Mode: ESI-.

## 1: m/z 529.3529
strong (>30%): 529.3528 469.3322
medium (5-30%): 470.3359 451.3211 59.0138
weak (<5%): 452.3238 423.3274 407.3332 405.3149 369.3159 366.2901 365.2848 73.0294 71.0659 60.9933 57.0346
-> Composition C32H49O6-; not identified further. Confidence 1.00. CE 27.5.
Annotated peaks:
  59.0138 C2H3O2-
  73.0294 C3H5O2-
  365.2848 C26H37O- loss of C6H12O5
  451.3211 C30H43O3- loss of C2H6O3
  469.3322 C30H45O4- loss of C2H4O2
  529.3528 C32H49O6- (precursor)

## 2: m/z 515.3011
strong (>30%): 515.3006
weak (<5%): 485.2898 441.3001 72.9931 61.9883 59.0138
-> Composition C30H43O7-; not identified further. Confidence 0.94. CE 27.5.
Annotated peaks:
  59.0138 C2H3O2-
  72.9931 C2HO3-
  441.3001 C28H41O4- loss of C2H2O3
  485.2898 C29H41O6- loss of CH2O
  515.3006 C30H43O7- (precursor)

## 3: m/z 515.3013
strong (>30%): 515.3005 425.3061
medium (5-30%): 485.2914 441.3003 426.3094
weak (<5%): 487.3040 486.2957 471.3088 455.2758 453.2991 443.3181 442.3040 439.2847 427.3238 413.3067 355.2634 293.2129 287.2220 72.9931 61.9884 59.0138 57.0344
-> Composition C30H43O7-; not identified further. Confidence 0.98. CE 27.5.
Annotated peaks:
  59.0138 C2H3O2-
  72.9931 C2HO3-
  413.3067 C27H41O3- loss of C3H2O4
  425.3061 C28H41O3- loss of C2H2O4
  441.3003 C28H41O4- loss of C2H2O3
  485.2914 C29H41O6- loss of CH2O
  515.3005 C30H43O7- (precursor)

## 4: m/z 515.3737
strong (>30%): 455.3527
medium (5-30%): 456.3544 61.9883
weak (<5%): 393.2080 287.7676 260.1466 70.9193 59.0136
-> Composition C32H51O5-; not identified further. Confidence 1.00. CE 27.5.
Structure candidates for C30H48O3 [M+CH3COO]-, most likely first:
  Polpunonic acid, CC1C(=O)CCC2C1(C)CCC1C2(C)CCC2(C)C3CC(C)(C(=O)O)CCC3(C)CCC12C: 0.13
  Oleanolic acid, CC1(C)CCC2(C(=O)O)CCC3(C)C(=CCC4C5(C)CCC(O)C(C)(C)C5CCC43C)C2C1: 0.07
  Betulinic Acid, C=C(C)C1CCC2(C(=O)O)CCC3(C)C(CCC4C5(C)CCC(O)C(C)(C)C5CCC43C)C12: 0.06
  Katonic acid, CC1(C(=O)O)CCC2(C)CCC3(C)C(=CCC4C5(C)CCC(O)C(C)(C)C5CCC43C)C2C1: 0.06
  Bryonolic acid, CC1(C(=O)O)CCC2(C)CCC3(C)C4=C(CCC3(C)C2C1)C1(C)CCC(O)C(C)(C)C1CC4: 0.05
  none of these: 0.63
Annotated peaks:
  455.3527 C30H47O3- loss of C2H4O2

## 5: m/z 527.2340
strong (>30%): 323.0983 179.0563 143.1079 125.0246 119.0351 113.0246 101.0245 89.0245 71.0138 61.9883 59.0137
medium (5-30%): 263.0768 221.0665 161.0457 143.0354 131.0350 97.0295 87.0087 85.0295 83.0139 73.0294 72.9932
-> Composition C22H39O14-; not identified further. Confidence 0.99. CE 27.5.
Annotated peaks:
  59.0137 C2H3O2-
  71.0138 C3H3O2-
  72.9932 C2HO3-
  73.0294 C3H5O2-
  83.0139 C4H3O2-
  85.0295 C4H5O2-
  87.0087 C3H3O3-
  89.0245 C3H5O3-
  97.0295 C5H5O2-
  101.0245 C4H5O3-
  113.0246 C5H5O3-
  119.0351 C4H7O4-
  125.0246 C6H5O3-
  131.0350 C5H7O4-
  143.0354 C6H7O4-
  143.1079 C8H15O2-
  161.0457 C6H9O5-
  179.0563 C6H11O6-
  221.0665 C8H13O7-
  263.0768 C10H15O8-
  323.0983 C12H19O10-

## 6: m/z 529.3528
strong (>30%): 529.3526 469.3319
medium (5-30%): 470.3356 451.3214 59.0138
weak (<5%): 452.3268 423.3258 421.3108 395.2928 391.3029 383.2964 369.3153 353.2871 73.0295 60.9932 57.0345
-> Composition C32H49O6-; not identified further. Confidence 1.00. CE 27.5.
Annotated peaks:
  59.0138 C2H3O2-
  73.0295 C3H5O2-
  451.3214 C30H43O3- loss of C2H6O3
  469.3319 C30H45O4- loss of C2H4O2
  529.3526 C32H49O6- (precursor)

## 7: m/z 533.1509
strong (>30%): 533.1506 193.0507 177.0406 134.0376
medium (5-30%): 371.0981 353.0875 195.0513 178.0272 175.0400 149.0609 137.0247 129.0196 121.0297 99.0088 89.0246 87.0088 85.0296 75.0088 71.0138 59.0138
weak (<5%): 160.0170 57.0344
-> Composition C22H29O15-; not identified further. Confidence 1.00. CE 27.5.
Annotated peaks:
  57.0344 C3H5O-
  59.0138 C2H3O2-
  71.0138 C3H3O2-
  75.0088 C2H3O3-
  85.0296 C4H5O2-
  87.0088 C3H3O3-
  89.0246 C3H5O3-
  99.0088 C4H3O3-
  121.0297 C7H5O2-
  129.0196 C5H5O4-
  134.0376 C8H6O2-•
  137.0247 C7H5O3-
  149.0609 C9H9O2-
  175.0400 C10H7O3-
  177.0406 C6H9O6-
  178.0272 C9H6O4-•
  193.0507 C10H9O4-
  195.0513 C6H11O7-
  353.0875 C16H17O9- loss of C6H12O6
  371.0981 C16H19O10- loss of C6H10O5
  533.1506 C22H29O15- (precursor)

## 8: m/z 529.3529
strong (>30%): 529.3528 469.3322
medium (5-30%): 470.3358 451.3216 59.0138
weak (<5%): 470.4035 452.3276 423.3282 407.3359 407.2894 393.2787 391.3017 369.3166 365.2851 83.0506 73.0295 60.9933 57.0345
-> Composition C32H49O6-; not identified further. Confidence 1.00. CE 27.5.
Annotated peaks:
  57.0345 C3H5O-
  59.0138 C2H3O2-
  73.0295 C3H5O2-
  451.3216 C30H43O3- loss of C2H6O3
  469.3322 C30H45O4- loss of C2H4O2
  529.3528 C32H49O6- (precursor)

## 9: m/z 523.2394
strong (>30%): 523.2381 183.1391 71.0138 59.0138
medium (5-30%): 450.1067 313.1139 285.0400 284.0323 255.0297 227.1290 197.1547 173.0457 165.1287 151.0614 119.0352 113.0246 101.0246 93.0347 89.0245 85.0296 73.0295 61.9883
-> Composition C23H39O13-; not identified further. Confidence 0.98. CE 27.5.
Annotated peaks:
  59.0138 C2H3O2-
  71.0138 C3H3O2-
  73.0295 C3H5O2-
  85.0296 C4H5O2-
  89.0245 C3H5O3-
  93.0347 C6H5O-
  101.0246 C4H5O3-
  113.0246 C5H5O3-
  119.0352 C4H7O4-
  151.0614 C5H11O5-
  165.1287 C11H17O-
  173.0457 C7H9O5-
  183.1391 C11H19O2-
  197.1547 C12H21O2-
  227.1290 C12H19O4-
  284.0323 C15H8O6-•
  285.0400 C15H9O6-
  313.1139 C11H21O10-
  523.2381 C23H39O13- (precursor)

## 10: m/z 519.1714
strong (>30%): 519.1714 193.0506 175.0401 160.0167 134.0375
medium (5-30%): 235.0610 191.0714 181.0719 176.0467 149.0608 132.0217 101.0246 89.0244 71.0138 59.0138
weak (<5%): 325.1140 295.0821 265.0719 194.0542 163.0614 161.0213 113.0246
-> Composition C22H31O14-; not identified further. Class: Fatty Acyls. Confidence 1.00. CE 27.5.
Annotated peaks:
  59.0138 C2H3O2-
  71.0138 C3H3O2-
  89.0244 C3H5O3-
  101.0246 C4H5O3-
  113.0246 C5H5O3-
  134.0375 C8H6O2-•
  149.0608 C9H9O2-
  163.0614 C6H11O5-
  175.0401 C10H7O3-
  181.0719 C6H13O6-
  191.0714 C11H11O3-
  193.0506 C10H9O4-
  235.0610 C12H11O5-
  265.0719 C13H13O6-
  295.0821 C14H15O7-
  325.1140 C12H21O10- loss of C10H10O4
  519.1714 C22H31O14- (precursor)

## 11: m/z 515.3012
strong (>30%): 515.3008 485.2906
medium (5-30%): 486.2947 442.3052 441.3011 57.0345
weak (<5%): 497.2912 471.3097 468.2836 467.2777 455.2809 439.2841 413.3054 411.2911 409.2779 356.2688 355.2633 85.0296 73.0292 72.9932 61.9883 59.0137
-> Composition C30H43O7-; not identified further. Confidence 1.00. CE 27.5.
Annotated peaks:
  57.0345 C3H5O-
  59.0137 C2H3O2-
  85.0296 C4H5O2-
  355.2633 C24H35O2- loss of C6H8O5
  439.2841 C28H39O4- loss of C2H4O3
  441.3011 C28H41O4- loss of C2H2O3
  455.2809 C28H39O5- loss of C2H4O2
  485.2906 C29H41O6- loss of CH2O
  497.2912 C30H41O6- loss of H2O
  515.3008 C30H43O7- (precursor)

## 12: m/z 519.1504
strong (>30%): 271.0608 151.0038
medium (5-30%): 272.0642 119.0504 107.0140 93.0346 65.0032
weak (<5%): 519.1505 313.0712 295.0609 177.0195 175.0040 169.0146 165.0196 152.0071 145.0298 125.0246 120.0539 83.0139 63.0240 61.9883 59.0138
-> Likely formula C25H28O12 ([M-H]-, ion C25H27O12-). Class: Flavonoids. Confidence 0.98. CE 27.5.
Annotated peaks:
  65.0032 C4HO-
  83.0139 C4H3O2-
  93.0346 C6H5O-
  119.0504 C8H7O-
  177.0195 C9H5O4-
  271.0608 C15H11O5-
  519.1505 C25H27O12- (precursor)

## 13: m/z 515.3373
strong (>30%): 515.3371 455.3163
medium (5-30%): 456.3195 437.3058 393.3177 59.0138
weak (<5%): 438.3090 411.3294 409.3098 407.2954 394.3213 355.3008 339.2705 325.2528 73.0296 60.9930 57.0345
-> Composition C31H47O6-; not identified further. Confidence 1.00. CE 27.5.
Annotated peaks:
  57.0345 C3H5O-
  59.0138 C2H3O2-
  73.0296 C3H5O2-
  393.3177 C28H41O- loss of C3H6O5
  437.3058 C29H41O3- loss of C2H6O3
  455.3163 C29H43O4- loss of C2H4O2
  515.3371 C31H47O6- (precursor)

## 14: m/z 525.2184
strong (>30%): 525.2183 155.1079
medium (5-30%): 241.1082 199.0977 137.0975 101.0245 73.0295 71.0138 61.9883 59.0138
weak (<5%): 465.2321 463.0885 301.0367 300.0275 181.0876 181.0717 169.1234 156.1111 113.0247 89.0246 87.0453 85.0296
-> Composition C22H37O14-; not identified further. Class: Saccharolipids. Confidence 1.00. CE 27.5.
Annotated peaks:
  59.0138 C2H3O2-
  71.0138 C3H3O2-
  73.0295 C3H5O2-
  85.0296 C4H5O2-
  87.0453 C4H7O2-
  89.0246 C3H5O3-
  101.0245 C4H5O3-
  113.0247 C5H5O3-
  137.0975 C9H13O-
  155.1079 C9H15O2-
  181.0717 C6H13O6-
  199.0977 C10H15O4-
  241.1082 C12H17O5-
  525.2183 C22H37O14- (precursor)

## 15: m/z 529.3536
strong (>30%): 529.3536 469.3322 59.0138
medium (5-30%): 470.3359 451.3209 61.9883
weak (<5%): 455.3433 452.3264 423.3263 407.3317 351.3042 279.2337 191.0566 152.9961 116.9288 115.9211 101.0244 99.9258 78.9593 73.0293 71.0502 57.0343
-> Composition C32H49O6-; not identified further. Confidence 1.00. CE 27.5.
Annotated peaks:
  59.0138 C2H3O2-
  73.0293 C3H5O2-
  101.0244 C4H5O3-
  407.3317 C29H43O- loss of C3H6O5
  451.3209 C30H43O3- loss of C2H6O3
  469.3322 C30H45O4- loss of C2H4O2
  529.3536 C32H49O6- (precursor)

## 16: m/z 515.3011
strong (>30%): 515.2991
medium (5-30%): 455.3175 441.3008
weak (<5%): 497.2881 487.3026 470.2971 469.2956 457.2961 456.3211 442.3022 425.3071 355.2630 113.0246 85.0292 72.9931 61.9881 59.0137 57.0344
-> Composition C30H43O7-; not identified further. Confidence 0.99. CE 27.5.
Annotated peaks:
  57.0344 C3H5O-
  59.0137 C2H3O2-
  72.9931 C2HO3-
  85.0292 C4H5O2-
  113.0246 C5H5O3-
  425.3071 C28H41O3- loss of C2H2O4
  441.3008 C28H41O4- loss of C2H2O3
  457.2961 C28H41O5- loss of C2H2O2
  469.2956 C29H41O5- loss of CH2O2
  515.2991 C30H43O7- (precursor)

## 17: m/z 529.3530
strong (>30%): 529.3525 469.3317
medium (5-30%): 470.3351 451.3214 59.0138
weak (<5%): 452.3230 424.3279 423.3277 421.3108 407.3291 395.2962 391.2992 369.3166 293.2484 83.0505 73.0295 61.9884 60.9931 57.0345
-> Composition C32H49O6-; not identified further. Confidence 1.00. CE 27.5.
Annotated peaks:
  59.0138 C2H3O2-
  73.0295 C3H5O2-
  423.3277 C29H43O2- loss of C3H6O4
  451.3214 C30H43O3- loss of C2H6O3
  469.3317 C30H45O4- loss of C2H4O2
  529.3525 C32H49O6- (precursor)

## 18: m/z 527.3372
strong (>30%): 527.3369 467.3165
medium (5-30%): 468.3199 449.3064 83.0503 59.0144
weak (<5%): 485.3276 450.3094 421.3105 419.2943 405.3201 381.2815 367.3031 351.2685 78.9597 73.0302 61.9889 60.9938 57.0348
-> Composition C32H47O6-; not identified further. Confidence 1.00. CE 27.5.
Annotated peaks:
  59.0144 C2H3O2-
  73.0302 C3H5O2-
  83.0503 C5H7O-
  421.3105 C29H41O2- loss of C3H6O4
  449.3064 C30H41O3- loss of C2H6O3
  467.3165 C30H43O4- loss of C2H4O2
  527.3369 C32H47O6- (precursor)

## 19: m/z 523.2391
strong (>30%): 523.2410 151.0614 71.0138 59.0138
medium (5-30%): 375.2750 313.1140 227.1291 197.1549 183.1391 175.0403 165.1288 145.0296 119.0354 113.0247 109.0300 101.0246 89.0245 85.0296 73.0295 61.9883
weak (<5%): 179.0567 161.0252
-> Composition C23H39O13-; not identified further. Confidence 0.98. CE 27.5.
Annotated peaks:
  59.0138 C2H3O2-
  71.0138 C3H3O2-
  73.0295 C3H5O2-
  85.0296 C4H5O2-
  89.0245 C3H5O3-
  101.0246 C4H5O3-
  109.0300 C6H5O2-
  113.0247 C5H5O3-
  119.0354 C4H7O4-
  145.0296 C9H5O2-
  151.0614 C5H11O5-
  161.0252 C9H5O3-
  165.1288 C11H17O-
  175.0403 C10H7O3-
  179.0567 C6H11O6-
  183.1391 C11H19O2-
  197.1549 C12H21O2-
  227.1291 C12H19O4-
  313.1140 C11H21O10-
  523.2410 C23H39O13- (precursor)

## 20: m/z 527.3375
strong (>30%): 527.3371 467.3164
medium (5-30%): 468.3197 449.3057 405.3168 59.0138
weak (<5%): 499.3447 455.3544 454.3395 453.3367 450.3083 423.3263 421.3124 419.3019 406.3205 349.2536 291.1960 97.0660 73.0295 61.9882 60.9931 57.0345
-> Composition C32H47O6-; not identified further. Confidence 1.00. CE 27.5.
Annotated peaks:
  59.0138 C2H3O2-
  73.0295 C3H5O2-
  405.3168 C29H41O- loss of C3H6O5
  421.3124 C29H41O2- loss of C3H6O4
  449.3057 C30H41O3- loss of C2H6O3
  453.3367 C30H45O3- loss of C2H2O3
  455.3544 C30H47O3- loss of C2O3
  467.3164 C30H43O4- loss of C2H4O2
  527.3371 C32H47O6- (precursor)
